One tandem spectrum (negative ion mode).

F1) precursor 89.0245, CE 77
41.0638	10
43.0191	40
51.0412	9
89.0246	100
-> The ion is C3H5O3-. (p = 1.00). Eluted at 368 s.
Peak formulas, by exact mass: m/z 89.0246 C3H5O3- precursor | m/z 43.0191 C2H3O- loss of CH2O2

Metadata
Sample origin: Escherichia coli
MS platform: Thermo Orbitrap Exploris 240
Treatment: untreated growth control
Material: bacterial cell pellet
Time: 2 h
Strain: clinical isolate
Sample: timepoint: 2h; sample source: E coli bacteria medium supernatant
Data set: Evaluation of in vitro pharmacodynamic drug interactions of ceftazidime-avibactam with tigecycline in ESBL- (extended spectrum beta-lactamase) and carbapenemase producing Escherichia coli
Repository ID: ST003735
